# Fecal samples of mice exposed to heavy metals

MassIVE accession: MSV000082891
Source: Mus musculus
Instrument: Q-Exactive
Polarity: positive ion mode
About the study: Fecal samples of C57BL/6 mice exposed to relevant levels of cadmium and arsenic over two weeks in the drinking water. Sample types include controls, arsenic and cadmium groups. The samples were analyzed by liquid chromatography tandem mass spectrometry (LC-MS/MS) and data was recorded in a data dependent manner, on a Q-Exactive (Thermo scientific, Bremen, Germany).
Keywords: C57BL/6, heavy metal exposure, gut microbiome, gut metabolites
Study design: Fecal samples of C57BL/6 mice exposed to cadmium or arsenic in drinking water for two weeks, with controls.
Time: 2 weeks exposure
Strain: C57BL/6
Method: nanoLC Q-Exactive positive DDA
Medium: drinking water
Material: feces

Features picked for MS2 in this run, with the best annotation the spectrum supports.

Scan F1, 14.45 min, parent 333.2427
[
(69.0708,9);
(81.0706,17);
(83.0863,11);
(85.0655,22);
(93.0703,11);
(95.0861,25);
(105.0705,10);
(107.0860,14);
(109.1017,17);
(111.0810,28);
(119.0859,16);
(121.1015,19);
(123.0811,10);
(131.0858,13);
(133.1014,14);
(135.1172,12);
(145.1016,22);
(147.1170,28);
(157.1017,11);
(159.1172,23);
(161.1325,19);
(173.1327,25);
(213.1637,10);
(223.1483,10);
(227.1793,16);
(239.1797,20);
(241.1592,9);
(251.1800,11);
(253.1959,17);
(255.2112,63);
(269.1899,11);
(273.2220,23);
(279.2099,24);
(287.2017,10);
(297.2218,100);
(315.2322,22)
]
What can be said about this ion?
Ion C21H33O3+, likely [M+H]+ of C21H32O3; structure open. Class: Steroids and steroid derivatives. (p = 0.93).
Chance of each structure for C21H32O3 [M+H]+: 11alpha-Hydroxy-5beta-pregnane-3,20-dione, CC(=O)C1CCC2C3CCC4CC(=O)CCC4(C)C3C(O)CC12C, p=0.30; CC(=O)C1CCC2C3CCC4CC(O)CCC4(C)C3C3OC3C12C, p=0.13; 12-hydroxypregnane-3,20-dione, CC(=O)C1CCC2C3CCC4CC(=O)CCC4(C)C3CC(O)C12C, p=0.05; 5beta-dihydrodeoxycorticosterone, CC12CCC(=O)CC1CCC1C2CCC2(C)C(C(=O)CO)CCC12, p=0.03; none of these, p=0.49
Peaks: 315.2322 = C21H31O2+ loss of H2O; 297.2218 = C21H29O+ loss of 2 H2O; 287.2017 = C19H27O2+ loss of C2H6O; 273.2220 = C19H29O+ loss of C2H4O2; 269.1899 = C19H25O+ loss of C2H8O2; 255.2112 = C19H27+ loss of C2H6O3; 253.1959 = C19H25+ loss of C2H8O3; 251.1800 = C19H23+ loss of C2H10O3; 239.1797 = C18H23+ loss of C3H10O3; 227.1793 = C17H23+ loss of C4H10O3; 213.1637 = C16H21+ loss of C5H12O3; 173.1327 = C13H17+ loss of C8H16O3; 161.1325 = C12H17+ loss of C9H16O3; 159.1172 = C12H15+ loss of C9H18O3; 157.1017 = C12H13+ loss of C9H20O3; 147.1170 = C11H15+ loss of C10H18O3; 145.1016 = C11H13+ loss of C10H20O3; 135.1172 = C10H15+ loss of C11H18O3; 133.1014 = C10H13+; 131.0858 = C10H11+; 123.0811 = C8H11O+; 121.1015 = C9H13+; 119.0859 = C9H11+; 111.0810 = C7H11O+; 109.1017 = C8H13+; 107.0860 = C8H11+; 105.0705 = C8H9+; 95.0861 = C7H11+; 93.0703 = C7H9+; 85.0655 = C5H9O+; 83.0863 = C6H11+; 81.0706 = C6H9+; 69.0708 = C5H9+

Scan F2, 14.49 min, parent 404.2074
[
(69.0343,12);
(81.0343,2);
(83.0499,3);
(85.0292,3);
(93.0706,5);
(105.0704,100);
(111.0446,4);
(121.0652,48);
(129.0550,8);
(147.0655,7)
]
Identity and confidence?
Ion C22H30NO6+, likely [M+NH4]+ of C22H26O6; structure open. (p = 0.98).
Chance of each structure for C22H26O6 [M+NH4]+: Cc1ccc(C2OC3COC(c4ccc(C)cc4)OC3C(C(O)CO)O2)cc1, p=0.47; Cc1ccc(C2OCC(C(O)C(O)C3COC(c4ccc(C)cc4)O3)O2)cc1, p=0.09; Cc1ccccc1C1OC2COC(c3ccccc3C)OC2C(C(O)CO)O1, p=0.04; Cc1ccc(C2OCC(C3OC(c4ccc(C)cc4)OC3C(O)CO)O2)cc1, p=0.03; none of these, p=0.37
Peaks: 147.0655 = C6H11O4+; 129.0550 = C6H9O3+; 121.0652 = C8H9O+; 111.0446 = C6H7O2+; 105.0704 = C8H9+; 93.0706 = C7H9+; 69.0343 = C4H5O+

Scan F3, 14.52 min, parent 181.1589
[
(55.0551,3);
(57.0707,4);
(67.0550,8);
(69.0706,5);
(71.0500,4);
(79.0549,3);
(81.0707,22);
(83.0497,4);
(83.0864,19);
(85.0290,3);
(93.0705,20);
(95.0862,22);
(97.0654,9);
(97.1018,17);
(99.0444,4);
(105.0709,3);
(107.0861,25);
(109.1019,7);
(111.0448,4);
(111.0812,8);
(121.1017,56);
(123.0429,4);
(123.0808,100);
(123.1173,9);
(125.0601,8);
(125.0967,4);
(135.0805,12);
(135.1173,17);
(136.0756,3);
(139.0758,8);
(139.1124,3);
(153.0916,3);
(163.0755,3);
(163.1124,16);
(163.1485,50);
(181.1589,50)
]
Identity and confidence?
Ion formula C12H21O+; adduct and structure open. (p = 1.00).
Peaks: 181.1589 = C12H21O+ (precursor); 163.1485 = C12H19+ loss of H2O; 135.1173 = C10H15+ loss of C2H6O; 125.0967 = C8H13O+ loss of C4H8; 123.1173 = C9H15+ loss of C3H6O; 123.0808 = C8H11O+ loss of C4H10; 121.1017 = C9H13+ loss of C3H8O; 111.0812 = C7H11O+ loss of C5H10; 109.1019 = C8H13+ loss of C4H8O; 107.0861 = C8H11+ loss of C4H10O; 97.1018 = C7H13+ loss of C5H8O; 97.0654 = C6H9O+ loss of C6H12; 95.0862 = C7H11+ loss of C5H10O; 93.0705 = C7H9+ loss of C5H12O; 83.0864 = C6H11+ loss of C6H10O; 83.0497 = C5H7O+ loss of C7H14; 81.0707 = C6H9+ loss of C6H12O; 71.0500 = C4H7O+ loss of C8H14; 69.0706 = C5H9+ loss of C7H12O; 67.0550 = C5H7+ loss of C7H14O

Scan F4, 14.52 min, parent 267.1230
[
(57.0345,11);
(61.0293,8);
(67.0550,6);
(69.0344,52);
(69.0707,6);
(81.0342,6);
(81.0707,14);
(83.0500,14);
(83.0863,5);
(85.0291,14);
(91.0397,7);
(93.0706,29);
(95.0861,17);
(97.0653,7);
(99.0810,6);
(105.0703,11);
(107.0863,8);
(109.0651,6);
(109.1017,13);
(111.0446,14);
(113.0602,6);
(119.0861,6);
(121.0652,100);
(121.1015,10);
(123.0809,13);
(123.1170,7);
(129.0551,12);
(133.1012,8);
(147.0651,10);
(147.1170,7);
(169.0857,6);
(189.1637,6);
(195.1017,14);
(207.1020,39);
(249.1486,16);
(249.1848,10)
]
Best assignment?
Ion formula C14H19O5+; adduct and structure open. (p = 0.97).
Chance of each structure: CC=CC=CC=CC(=O)OC1COC2C(O)COC12 as [M+H]+, p=0.08; OCC1OC(OCCc2ccc(O)cc2)CC(O)C1O as [M+H-H2O]+, p=0.04; none of these, p=0.88
Peaks: 207.1020 = C12H15O3+ loss of C2H4O2; 195.1017 = C11H15O3+ loss of C3H4O2; 169.0857 = C9H13O3+ loss of C5H6O2; 147.1170 = C11H15+ loss of C3H4O5; 147.0651 = C6H11O4+ loss of C8H8O; 133.1012 = C10H13+ loss of C4H6O5; 129.0551 = C6H9O3+ loss of C8H10O2; 123.1170 = C9H15+ loss of C5H4O5; 123.0809 = C8H11O+ loss of C6H8O4; 121.1015 = C9H13+ loss of C5H6O5; 121.0652 = C8H9O+ loss of C6H10O4; 119.0861 = C9H11+ loss of C5H8O5; 113.0602 = C6H9O2+ loss of C8H10O3; 111.0446 = C6H7O2+ loss of C8H12O3; 109.1017 = C8H13+ loss of C6H6O5; 109.0651 = C7H9O+ loss of C7H10O4; 107.0863 = C8H11+ loss of C6H8O5; 105.0703 = C8H9+ loss of C6H10O5; 99.0810 = C6H11O+ loss of C8H8O4; 97.0653 = C6H9O+ loss of C8H10O4; 95.0861 = C7H11+ loss of C7H8O5; 93.0706 = C7H9+ loss of C7H10O5; 91.0397 = C3H7O3+ loss of C11H12O2; 85.0291 = C4H5O2+ loss of C10H14O3; 83.0863 = C6H11+ loss of C8H8O5; 83.0500 = C5H7O+ loss of C9H12O4; 81.0707 = C6H9+ loss of C8H10O5; 81.0342 = C5H5O+ loss of C9H14O4; 69.0707 = C5H9+ loss of C9H10O5; 69.0344 = C4H5O+ loss of C10H14O4; 67.0550 = C5H7+; 61.0293 = C2H5O2+; 57.0345 = C3H5O+

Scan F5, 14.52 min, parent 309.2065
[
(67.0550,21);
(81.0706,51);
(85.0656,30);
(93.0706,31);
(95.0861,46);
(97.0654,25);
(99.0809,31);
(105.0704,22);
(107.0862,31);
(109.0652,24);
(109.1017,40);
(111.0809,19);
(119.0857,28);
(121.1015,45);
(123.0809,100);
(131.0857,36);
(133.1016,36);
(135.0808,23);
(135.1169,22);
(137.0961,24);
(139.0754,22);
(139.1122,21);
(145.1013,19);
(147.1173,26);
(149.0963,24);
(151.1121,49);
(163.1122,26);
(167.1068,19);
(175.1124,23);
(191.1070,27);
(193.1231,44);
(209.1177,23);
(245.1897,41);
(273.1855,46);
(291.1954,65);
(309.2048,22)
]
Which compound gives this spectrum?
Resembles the [M+H-2H2O]+ spectrum of FA 18:2;O3 (m/z 293.2111); the precursor differs by +O. That gives C18H29O4+. The formula is firmer than the structure.
Peaks: 309.2048 = C18H29O4+ (precursor); 291.1954 = C18H27O3+ loss of H2O; 273.1855 = C18H25O2+ loss of 2 H2O; 175.1124 = C12H15O+ loss of C6H14O3; 167.1068 = C10H15O2+ loss of C8H14O2; 163.1122 = C11H15O+ loss of C7H14O3; 151.1121 = C10H15O+ loss of C8H14O3; 149.0963 = C10H13O+ loss of C8H16O3; 147.1173 = C11H15+ loss of C7H14O4; 145.1013 = C11H13+ loss of C7H16O4; 139.1122 = C9H15O+ loss of C9H14O3; 139.0754 = C8H11O2+ loss of C10H18O2; 137.0961 = C9H13O+ loss of C9H16O3; 135.1169 = C10H15+ loss of C8H14O4; 135.0808 = C9H11O+ loss of C9H18O3; 133.1016 = C10H13+ loss of C8H16O4; 131.0857 = C10H11+ loss of C8H18O4; 123.0809 = C8H11O+ loss of C10H18O3; 121.1015 = C9H13+ loss of C9H16O4; 119.0857 = C9H11+ loss of C9H18O4; 111.0809 = C7H11O+ loss of C11H18O3; 109.1017 = C8H13+; 109.0652 = C7H9O+; 107.0862 = C8H11+; 105.0704 = C8H9+; 99.0809 = C6H11O+; 97.0654 = C6H9O+; 95.0861 = C7H11+; 93.0706 = C7H9+; 85.0656 = C5H9O+; 81.0706 = C6H9+; 67.0550 = C5H7+

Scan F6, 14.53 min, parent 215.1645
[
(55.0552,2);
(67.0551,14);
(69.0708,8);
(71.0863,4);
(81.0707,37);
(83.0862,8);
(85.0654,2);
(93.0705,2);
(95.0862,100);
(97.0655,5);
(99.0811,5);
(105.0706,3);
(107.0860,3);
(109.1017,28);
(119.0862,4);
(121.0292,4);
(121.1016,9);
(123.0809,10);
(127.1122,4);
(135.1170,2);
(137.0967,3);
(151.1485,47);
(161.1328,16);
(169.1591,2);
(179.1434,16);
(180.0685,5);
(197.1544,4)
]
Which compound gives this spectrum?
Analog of 3-Hydroxydecanoic acid (CCCCCCCC(O)CC(=O)O); mass difference +26.0157, +C2H2. Ion C12H23O3+, neutral C12H22O3. Treat the relationship as a lead only.
Peaks: 179.1434 = C12H19O+ loss of 2 H2O; 161.1328 = C12H17+ loss of 3 H2O; 137.0967 = C9H13O+ loss of C3H10O2; 135.1170 = C10H15+ loss of C2H8O3; 121.1016 = C9H13+ loss of C3H10O3; 119.0862 = C9H11+ loss of C3H12O3; 109.1017 = C8H13+ loss of C4H10O3; 107.0860 = C8H11+ loss of C4H12O3; 105.0706 = C8H9+ loss of C4H14O3; 99.0811 = C6H11O+ loss of C6H12O2; 97.0655 = C6H9O+ loss of C6H14O2; 95.0862 = C7H11+ loss of C5H12O3; 93.0705 = C7H9+ loss of C5H14O3; 85.0654 = C5H9O+ loss of C7H14O2; 83.0862 = C6H11+ loss of C6H12O3; 81.0707 = C6H9+ loss of C6H14O3; 71.0863 = C5H11+ loss of C7H12O3; 69.0708 = C5H9+ loss of C7H14O3; 67.0551 = C5H7+ loss of C7H16O3; 55.0552 = C4H7+ loss of C8H16O3

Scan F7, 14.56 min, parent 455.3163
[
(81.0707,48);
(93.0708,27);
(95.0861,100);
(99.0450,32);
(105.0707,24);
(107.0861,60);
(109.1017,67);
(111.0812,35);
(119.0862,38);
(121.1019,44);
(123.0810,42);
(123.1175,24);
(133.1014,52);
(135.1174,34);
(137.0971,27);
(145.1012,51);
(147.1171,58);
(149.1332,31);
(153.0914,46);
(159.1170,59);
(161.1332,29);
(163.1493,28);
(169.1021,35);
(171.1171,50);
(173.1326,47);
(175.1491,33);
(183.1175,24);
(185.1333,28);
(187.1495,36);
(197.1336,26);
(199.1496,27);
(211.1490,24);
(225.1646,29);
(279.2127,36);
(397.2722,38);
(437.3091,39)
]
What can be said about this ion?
Ion formula C29H43O4+; adduct and structure open. (p = 1.00).
Peaks: 437.3091 = C29H41O3+ loss of H2O; 279.2127 = C21H27+ loss of C8H16O4; 225.1646 = C17H21+; 211.1490 = C16H19+; 199.1496 = C15H19+; 197.1336 = C15H17+; 187.1495 = C14H19+; 185.1333 = C14H17+; 183.1175 = C14H15+; 175.1491 = C13H19+; 173.1326 = C13H17+; 171.1171 = C13H15+; 169.1021 = C13H13+; 163.1493 = C12H19+; 161.1332 = C12H17+; 159.1170 = C12H15+; 153.0914 = C9H13O2+; 149.1332 = C11H17+; 147.1171 = C11H15+; 145.1012 = C11H13+; 137.0971 = C9H13O+; 135.1174 = C10H15+; 133.1014 = C10H13+; 123.1175 = C9H15+; 123.0810 = C8H11O+; 121.1019 = C9H13+; 119.0862 = C9H11+; 111.0812 = C7H11O+; 109.1017 = C8H13+; 107.0861 = C8H11+; 105.0707 = C8H9+; 99.0450 = C5H7O2+; 95.0861 = C7H11+; 93.0708 = C7H9+; 81.0707 = C6H9+

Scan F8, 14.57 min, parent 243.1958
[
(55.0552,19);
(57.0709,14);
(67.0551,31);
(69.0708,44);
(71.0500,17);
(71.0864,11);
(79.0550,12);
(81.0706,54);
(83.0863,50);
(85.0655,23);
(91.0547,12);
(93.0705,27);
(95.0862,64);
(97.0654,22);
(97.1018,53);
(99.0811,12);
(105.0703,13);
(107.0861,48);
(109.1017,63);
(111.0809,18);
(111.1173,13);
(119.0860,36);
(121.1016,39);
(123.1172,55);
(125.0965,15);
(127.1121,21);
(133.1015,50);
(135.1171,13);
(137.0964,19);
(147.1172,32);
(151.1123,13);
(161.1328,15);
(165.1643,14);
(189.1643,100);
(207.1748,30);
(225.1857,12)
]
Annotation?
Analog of 16-hydroxypalmitic acid (O=C(O)CCCCCCCCCCCCCCCO); mass difference -30.0470, -C2H6. So [M+H]+ of C14H26O3. The scaffold is a hypothesis.
Peaks: 225.1857 = C14H25O2+ loss of H2O; 207.1748 = C14H23O+ loss of 2 H2O; 189.1643 = C14H21+ loss of 3 H2O; 165.1643 = C12H21+ loss of C2H6O3; 147.1172 = C11H15+ loss of C3H12O3; 133.1015 = C10H13+ loss of C4H14O3; 125.0965 = C8H13O+ loss of C6H14O2; 123.1172 = C9H15+ loss of C5H12O3; 121.1016 = C9H13+ loss of C5H14O3; 119.0860 = C9H11+ loss of C5H16O3; 111.1173 = C8H15+ loss of C6H12O3; 111.0809 = C7H11O+ loss of C7H16O2; 109.1017 = C8H13+ loss of C6H14O3; 107.0861 = C8H11+ loss of C6H16O3; 105.0703 = C8H9+ loss of C6H18O3; 99.0811 = C6H11O+ loss of C8H16O2; 97.1018 = C7H13+ loss of C7H14O3; 97.0654 = C6H9O+ loss of C8H18O2; 95.0862 = C7H11+ loss of C7H16O3; 93.0705 = C7H9+ loss of C7H18O3; 91.0547 = C7H7+ loss of C7H20O3; 85.0655 = C5H9O+ loss of C9H18O2; 83.0863 = C6H11+ loss of C8H16O3; 81.0706 = C6H9+ loss of C8H18O3; 79.0550 = C6H7+ loss of C8H20O3; 71.0864 = C5H11+ loss of C9H16O3; 69.0708 = C5H9+ loss of C9H18O3; 67.0551 = C5H7+ loss of C9H20O3; 57.0709 = C4H9+ loss of C10H18O3; 55.0552 = C4H7+ loss of C10H20O3

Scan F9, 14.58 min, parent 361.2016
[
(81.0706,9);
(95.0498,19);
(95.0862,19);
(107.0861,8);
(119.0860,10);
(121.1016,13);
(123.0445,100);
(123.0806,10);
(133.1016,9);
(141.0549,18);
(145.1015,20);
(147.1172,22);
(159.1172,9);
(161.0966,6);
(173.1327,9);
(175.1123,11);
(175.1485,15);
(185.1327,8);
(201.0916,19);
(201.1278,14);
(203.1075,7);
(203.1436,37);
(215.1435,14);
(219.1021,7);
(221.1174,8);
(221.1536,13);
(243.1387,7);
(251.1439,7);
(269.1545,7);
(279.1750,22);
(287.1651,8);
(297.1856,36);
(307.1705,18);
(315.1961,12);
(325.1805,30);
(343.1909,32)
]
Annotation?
Ion formula C21H29O5+; adduct and structure open. Class: Prenol lipids. (p = 1.00).
Peaks: 343.1909 = C21H27O4+ loss of H2O; 325.1805 = C21H25O3+ loss of 2 H2O; 315.1961 = C20H27O3+ loss of CH2O2; 307.1705 = C21H23O2+ loss of 3 H2O; 297.1856 = C20H25O2+ loss of CH2O2 + H2O; 287.1651 = C18H23O3+ loss of C3H6O2; 279.1750 = C20H23O+ loss of CH6O4; 269.1545 = C18H21O2+ loss of C3H8O3; 251.1439 = C18H19O+ loss of C3H10O4; 243.1387 = C16H19O2+ loss of C5H10O3; 221.1536 = C14H21O2+ loss of C7H8O3; 221.1174 = C13H17O3+ loss of C8H12O2; 219.1021 = C13H15O3+ loss of C8H14O2; 215.1435 = C15H19O+ loss of C6H10O4; 203.1436 = C14H19O+ loss of C7H10O4; 203.1075 = C13H15O2+ loss of C8H14O3; 201.1278 = C14H17O+ loss of C7H12O4; 201.0916 = C13H13O2+ loss of C8H16O3; 185.1327 = C14H17+ loss of C7H12O5; 175.1485 = C13H19+ loss of C8H10O5; 175.1123 = C12H15O+ loss of C9H14O4; 173.1327 = C13H17+ loss of C8H12O5; 161.0966 = C11H13O+; 159.1172 = C12H15+; 147.1172 = C11H15+; 145.1015 = C11H13+; 141.0549 = C7H9O3+; 133.1016 = C10H13+; 123.0806 = C8H11O+; 123.0445 = C7H7O2+; 121.1016 = C9H13+; 119.0860 = C9H11+; 107.0861 = C8H11+; 95.0862 = C7H11+; 95.0498 = C6H7O+; 81.0706 = C6H9+

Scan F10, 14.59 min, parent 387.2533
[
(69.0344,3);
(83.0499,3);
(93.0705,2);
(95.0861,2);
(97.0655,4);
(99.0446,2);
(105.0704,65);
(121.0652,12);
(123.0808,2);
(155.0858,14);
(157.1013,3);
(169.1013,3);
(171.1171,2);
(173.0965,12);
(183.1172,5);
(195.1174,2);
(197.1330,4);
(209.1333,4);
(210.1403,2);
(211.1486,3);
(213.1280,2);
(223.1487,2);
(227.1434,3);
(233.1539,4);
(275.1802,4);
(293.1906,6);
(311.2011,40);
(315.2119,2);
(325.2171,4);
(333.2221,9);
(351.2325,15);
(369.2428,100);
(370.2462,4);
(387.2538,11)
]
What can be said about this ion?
Ion formula C24H35O4+; adduct and structure open. Class: Steroids and steroid derivatives. (p = 0.99).
Peaks: 387.2538 = C24H35O4+ (precursor); 369.2428 = C24H33O3+ loss of H2O; 351.2325 = C24H31O2+ loss of 2 H2O; 333.2221 = C24H29O+ loss of 3 H2O; 311.2011 = C21H27O2+ loss of C3H8O2; 293.1906 = C21H25O+ loss of C3H10O3; 275.1802 = C21H23+ loss of C3H12O4; 209.1333 = C16H17+ loss of C8H18O4; 197.1330 = C15H17+ loss of C9H18O4; 183.1172 = C14H15+; 173.0965 = C12H13O+; 155.0858 = C12H11+; 121.0652 = C8H9O+; 105.0704 = C8H9+

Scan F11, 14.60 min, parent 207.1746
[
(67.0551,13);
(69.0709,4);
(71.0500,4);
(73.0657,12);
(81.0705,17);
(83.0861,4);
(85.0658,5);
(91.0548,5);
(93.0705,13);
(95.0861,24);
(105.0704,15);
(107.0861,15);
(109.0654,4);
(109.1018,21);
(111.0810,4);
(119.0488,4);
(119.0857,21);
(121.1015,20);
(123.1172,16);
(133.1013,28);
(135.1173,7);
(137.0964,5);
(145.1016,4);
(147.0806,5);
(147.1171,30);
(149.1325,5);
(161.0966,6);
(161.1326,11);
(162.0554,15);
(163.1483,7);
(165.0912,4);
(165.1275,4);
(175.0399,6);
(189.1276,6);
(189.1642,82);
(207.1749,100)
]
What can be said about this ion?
Ion formula C14H23O+; adduct and structure open. (p = 1.00).
Peaks: 207.1749 = C14H23O+ (precursor); 189.1642 = C14H21+ loss of H2O; 165.1275 = C11H17O+ loss of C3H6; 163.1483 = C12H19+ loss of C2H4O; 161.1326 = C12H17+ loss of C2H6O; 149.1325 = C11H17+ loss of C3H6O; 147.1171 = C11H15+ loss of C3H8O; 145.1016 = C11H13+ loss of C3H10O; 137.0964 = C9H13O+ loss of C5H10; 135.1173 = C10H15+ loss of C4H8O; 133.1013 = C10H13+ loss of C4H10O; 123.1172 = C9H15+ loss of C5H8O; 121.1015 = C9H13+ loss of C5H10O; 119.0857 = C9H11+ loss of C5H12O; 111.0810 = C7H11O+ loss of C7H12; 109.1018 = C8H13+ loss of C6H10O; 109.0654 = C7H9O+ loss of C7H14; 107.0861 = C8H11+ loss of C6H12O; 105.0704 = C8H9+ loss of C6H14O; 95.0861 = C7H11+ loss of C7H12O; 93.0705 = C7H9+ loss of C7H14O; 91.0548 = C7H7+ loss of C7H16O; 85.0658 = C5H9O+ loss of C9H14; 83.0861 = C6H11+ loss of C8H12O; 81.0705 = C6H9+ loss of C8H14O; 73.0657 = C4H9O+ loss of C10H14; 71.0500 = C4H7O+ loss of C10H16; 69.0709 = C5H9+ loss of C9H14O; 67.0551 = C5H7+ loss of C9H16O

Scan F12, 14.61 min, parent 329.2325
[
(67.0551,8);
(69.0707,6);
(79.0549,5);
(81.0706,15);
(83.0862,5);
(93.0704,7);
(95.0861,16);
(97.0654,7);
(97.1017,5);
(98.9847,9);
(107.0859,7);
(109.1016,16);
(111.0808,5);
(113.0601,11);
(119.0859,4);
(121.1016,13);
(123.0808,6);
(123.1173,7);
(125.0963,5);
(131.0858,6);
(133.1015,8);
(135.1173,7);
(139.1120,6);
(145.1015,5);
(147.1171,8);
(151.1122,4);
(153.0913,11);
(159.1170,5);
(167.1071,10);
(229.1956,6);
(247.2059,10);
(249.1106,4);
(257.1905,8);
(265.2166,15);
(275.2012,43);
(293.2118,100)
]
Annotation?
Ion formula C18H33O5+; adduct and structure open. Class: Fatty Acyls. (p = 1.00).
Peaks: 293.2118 = C18H29O3+ loss of 2 H2O; 275.2012 = C18H27O2+ loss of 3 H2O; 265.2166 = C17H29O2+ loss of CH2O2 + H2O; 257.1905 = C18H25O+ loss of H8O4; 247.2059 = C17H27O+ loss of CH6O4; 229.1956 = C17H25+ loss of CH8O5; 167.1071 = C10H15O2+ loss of C8H18O3; 159.1170 = C12H15+ loss of C6H18O5; 153.0913 = C9H13O2+ loss of C9H20O3; 151.1122 = C10H15O+ loss of C8H18O4; 147.1171 = C11H15+ loss of C7H18O5; 145.1015 = C11H13+ loss of C7H20O5; 139.1120 = C9H15O+ loss of C9H18O4; 135.1173 = C10H15+ loss of C8H18O5; 133.1015 = C10H13+ loss of C8H20O5; 131.0858 = C10H11+ loss of C8H22O5; 125.0963 = C8H13O+; 123.1173 = C9H15+; 123.0808 = C8H11O+; 121.1016 = C9H13+; 119.0859 = C9H11+; 113.0601 = C6H9O2+; 111.0808 = C7H11O+; 109.1016 = C8H13+; 107.0859 = C8H11+; 97.1017 = C7H13+; 97.0654 = C6H9O+; 95.0861 = C7H11+; 93.0704 = C7H9+; 83.0862 = C6H11+; 81.0706 = C6H9+; 79.0549 = C6H7+; 69.0707 = C5H9+; 67.0551 = C5H7+

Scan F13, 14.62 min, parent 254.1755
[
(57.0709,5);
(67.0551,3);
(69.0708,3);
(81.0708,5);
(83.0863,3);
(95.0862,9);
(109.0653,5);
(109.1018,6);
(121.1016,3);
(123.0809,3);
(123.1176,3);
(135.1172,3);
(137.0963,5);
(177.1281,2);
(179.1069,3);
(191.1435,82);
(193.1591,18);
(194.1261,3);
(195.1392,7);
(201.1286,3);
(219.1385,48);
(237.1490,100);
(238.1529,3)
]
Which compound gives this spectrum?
Ion C14H24NO3+, likely [M+NH4]+ of C14H20O3; structure open. (p = 0.99).
Peaks: 237.1490 = C14H21O3+ loss of NH3; 219.1385 = C14H19O2+ loss of H2O + NH3; 195.1392 = C12H19O2+ loss of C2H5NO; 193.1591 = C13H21O+ loss of CH3NO2; 191.1435 = C13H19O+ loss of CH5NO2; 137.0963 = C9H13O+ loss of C5H11NO2; 109.1018 = C8H13+ loss of C6H11NO3; 109.0653 = C7H9O+ loss of C7H15NO2; 95.0862 = C7H11+ loss of C7H13NO3; 81.0708 = C6H9+ loss of C8H15NO3; 57.0709 = C4H9+ loss of C10H15NO3

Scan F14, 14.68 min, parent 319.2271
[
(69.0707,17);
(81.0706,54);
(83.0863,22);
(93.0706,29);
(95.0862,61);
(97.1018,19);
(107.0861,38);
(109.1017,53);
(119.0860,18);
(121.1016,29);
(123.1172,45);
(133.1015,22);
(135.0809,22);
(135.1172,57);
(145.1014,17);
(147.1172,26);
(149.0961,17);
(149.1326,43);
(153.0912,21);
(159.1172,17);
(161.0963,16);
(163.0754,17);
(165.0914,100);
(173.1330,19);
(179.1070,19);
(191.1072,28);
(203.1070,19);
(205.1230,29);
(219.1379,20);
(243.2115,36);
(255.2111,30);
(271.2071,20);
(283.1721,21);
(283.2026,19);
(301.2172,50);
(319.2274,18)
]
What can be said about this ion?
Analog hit: ChenoDeoxyCholic acid | CC(CCC(=O)O)C1CCC2C3C(O)CC4CC(O)CCC4(C)C3CCC12C | [M+H-H2O]+ | delta -56.0626 | -C4H8. That gives C20H31O3+. The formula is firmer than the structure.
Peaks: 319.2274 = C20H31O3+ (precursor); 301.2172 = C20H29O2+ loss of H2O; 255.2111 = C19H27+ loss of CH2O2 + H2O; 243.2115 = C18H27+ loss of C2H4O3; 219.1379 = C14H19O2+ loss of C6H12O; 205.1230 = C13H17O2+ loss of C7H14O; 191.1072 = C12H15O2+ loss of C8H16O; 179.1070 = C11H15O2+ loss of C9H16O; 173.1330 = C13H17+ loss of C7H14O3; 165.0914 = C10H13O2+ loss of C10H18O; 159.1172 = C12H15+ loss of C8H16O3; 149.1326 = C11H17+ loss of C9H14O3; 147.1172 = C11H15+ loss of C9H16O3; 145.1014 = C11H13+ loss of C9H18O3; 135.1172 = C10H15+ loss of C10H16O3; 133.1015 = C10H13+ loss of C10H18O3; 123.1172 = C9H15+ loss of C11H16O3; 121.1016 = C9H13+ loss of C11H18O3; 119.0860 = C9H11+; 109.1017 = C8H13+; 107.0861 = C8H11+; 95.0862 = C7H11+; 93.0706 = C7H9+; 83.0863 = C6H11+; 81.0706 = C6H9+; 69.0707 = C5H9+

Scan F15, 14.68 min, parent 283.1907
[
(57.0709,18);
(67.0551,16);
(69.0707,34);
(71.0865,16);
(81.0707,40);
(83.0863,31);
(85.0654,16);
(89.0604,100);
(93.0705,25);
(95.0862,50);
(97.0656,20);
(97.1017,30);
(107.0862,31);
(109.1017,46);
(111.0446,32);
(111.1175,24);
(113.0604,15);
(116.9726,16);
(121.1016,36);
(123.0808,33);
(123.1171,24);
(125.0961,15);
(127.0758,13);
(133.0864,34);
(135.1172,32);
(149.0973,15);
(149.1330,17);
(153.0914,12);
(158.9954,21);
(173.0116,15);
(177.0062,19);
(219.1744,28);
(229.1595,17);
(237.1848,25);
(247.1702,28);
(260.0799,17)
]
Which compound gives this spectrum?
Ion C16H27O4+, likely [M+H]+ of C16H26O4; structure open. (p = 0.80).
Peaks: 247.1702 = C16H23O2+ loss of 2 H2O; 237.1848 = C15H25O2+ loss of CH2O2; 229.1595 = C16H21O+ loss of 3 H2O; 219.1744 = C15H23O+ loss of CH2O2 + H2O; 153.0914 = C9H13O2+ loss of C7H14O2; 149.1330 = C11H17+ loss of C5H10O4; 149.0973 = C10H13O+ loss of C6H14O3; 135.1172 = C10H15+ loss of C6H12O4; 127.0758 = C7H11O2+ loss of C9H16O2; 125.0961 = C8H13O+ loss of C8H14O3; 123.1171 = C9H15+ loss of C7H12O4; 123.0808 = C8H11O+ loss of C8H16O3; 121.1016 = C9H13+ loss of C7H14O4; 113.0604 = C6H9O2+ loss of C10H18O2; 111.1175 = C8H15+ loss of C8H12O4; 111.0446 = C6H7O2+ loss of C10H20O2; 109.1017 = C8H13+ loss of C8H14O4; 107.0862 = C8H11+ loss of C8H16O4; 97.1017 = C7H13+ loss of C9H14O4; 97.0656 = C6H9O+ loss of C10H18O3; 95.0862 = C7H11+ loss of C9H16O4; 93.0705 = C7H9+ loss of C9H18O4; 85.0654 = C5H9O+ loss of C11H18O3; 83.0863 = C6H11+; 81.0707 = C6H9+; 71.0865 = C5H11+; 69.0707 = C5H9+; 67.0551 = C5H7+; 57.0709 = C4H9+

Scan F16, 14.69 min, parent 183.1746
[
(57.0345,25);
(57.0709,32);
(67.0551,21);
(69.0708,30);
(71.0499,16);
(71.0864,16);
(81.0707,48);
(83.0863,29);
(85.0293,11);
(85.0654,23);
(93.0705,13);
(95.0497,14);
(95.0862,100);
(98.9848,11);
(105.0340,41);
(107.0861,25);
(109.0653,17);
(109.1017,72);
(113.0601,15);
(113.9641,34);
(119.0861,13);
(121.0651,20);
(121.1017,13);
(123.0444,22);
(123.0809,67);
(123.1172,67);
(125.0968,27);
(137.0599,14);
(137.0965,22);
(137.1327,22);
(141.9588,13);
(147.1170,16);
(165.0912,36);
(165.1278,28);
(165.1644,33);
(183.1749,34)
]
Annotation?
Ion C12H23O+, likely [M+H]+ of C12H22O; structure open. (p = 0.91).
Peaks: 183.1749 = C12H23O+ (precursor); 165.1644 = C12H21+ loss of H2O; 137.1327 = C10H17+ loss of C2H6O; 125.0968 = C8H13O+ loss of C4H10; 123.1172 = C9H15+ loss of C3H8O; 121.1017 = C9H13+ loss of C3H10O; 109.1017 = C8H13+ loss of C4H10O; 95.0862 = C7H11+ loss of C5H12O; 93.0705 = C7H9+ loss of C5H14O; 85.0654 = C5H9O+ loss of C7H14; 83.0863 = C6H11+ loss of C6H12O; 81.0707 = C6H9+ loss of C6H14O; 71.0864 = C5H11+ loss of C7H12O; 71.0499 = C4H7O+ loss of C8H16; 69.0708 = C5H9+ loss of C7H14O; 67.0551 = C5H7+ loss of C7H16O; 57.0709 = C4H9+ loss of C8H14O; 57.0345 = C3H5O+ loss of C9H18

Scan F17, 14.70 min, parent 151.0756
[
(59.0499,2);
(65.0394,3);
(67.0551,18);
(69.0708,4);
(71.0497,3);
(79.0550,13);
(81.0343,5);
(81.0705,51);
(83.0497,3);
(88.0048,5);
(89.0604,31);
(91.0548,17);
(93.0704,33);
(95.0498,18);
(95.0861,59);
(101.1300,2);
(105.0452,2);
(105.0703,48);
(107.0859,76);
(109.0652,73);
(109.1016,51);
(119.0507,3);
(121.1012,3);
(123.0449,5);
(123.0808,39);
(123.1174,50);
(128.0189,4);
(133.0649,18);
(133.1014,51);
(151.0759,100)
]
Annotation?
Ion formula C9H11O2+; adduct and structure open. (p = 1.00).
Peaks: 151.0759 = C9H11O2+ (precursor); 133.0649 = C9H9O+ loss of H2O; 123.0808 = C8H11O+ loss of CO; 123.0449 = C7H7O2+ loss of C2H4; 109.0652 = C7H9O+ loss of C2H2O; 107.0859 = C8H11+ loss of CO2; 105.0703 = C8H9+ loss of CH2O2; 95.0861 = C7H11+ loss of C2O2; 95.0498 = C6H7O+ loss of C3H4O; 93.0704 = C7H9+ loss of C2H2O2; 91.0548 = C7H7+ loss of C2H4O2; 81.0705 = C6H9+ loss of C3H2O2; 81.0343 = C5H5O+ loss of C4H6O; 79.0550 = C6H7+ loss of C3H4O2; 69.0708 = C5H9+ loss of C4H2O2; 67.0551 = C5H7+ loss of C4H4O2

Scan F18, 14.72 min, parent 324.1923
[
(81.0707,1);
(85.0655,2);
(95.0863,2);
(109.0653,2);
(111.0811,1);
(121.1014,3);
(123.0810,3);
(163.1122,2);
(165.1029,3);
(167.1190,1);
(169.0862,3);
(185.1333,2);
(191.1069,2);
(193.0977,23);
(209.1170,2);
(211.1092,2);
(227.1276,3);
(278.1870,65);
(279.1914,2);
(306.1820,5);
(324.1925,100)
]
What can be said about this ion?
Ion C16H26N3O4+, likely [M+H]+ of C16H25N3O4; structure open. Class: Carboxylic acids and derivatives. (p = 0.98).
Peaks: 324.1925 = C16H26N3O4+ (precursor); 306.1820 = C16H24N3O3+ loss of H2O; 278.1870 = C15H24N3O2+ loss of CH2O2; 193.0977 = C10H13N2O2+ loss of C6H13NO2; 169.0862 = C9H13O3+ loss of C7H13N3O; 165.1029 = C9H13N2O+ loss of C7H13NO3; 123.0810 = C8H11O+; 121.1014 = C9H13+
